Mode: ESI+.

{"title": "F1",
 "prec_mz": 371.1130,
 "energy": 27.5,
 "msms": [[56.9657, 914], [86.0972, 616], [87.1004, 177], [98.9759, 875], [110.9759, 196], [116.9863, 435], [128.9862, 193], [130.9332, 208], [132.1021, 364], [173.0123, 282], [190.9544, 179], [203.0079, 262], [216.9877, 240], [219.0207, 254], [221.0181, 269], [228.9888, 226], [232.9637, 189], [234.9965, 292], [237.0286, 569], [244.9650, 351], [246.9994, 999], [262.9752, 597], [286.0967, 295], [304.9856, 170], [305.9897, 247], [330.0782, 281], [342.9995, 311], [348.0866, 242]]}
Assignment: Unassigned.

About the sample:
Source given for the study: Stemona japonica
MS platform: Q Exactive
Study: Reference metabolome of Stemona japonica, several tissues, redundant spectra removed
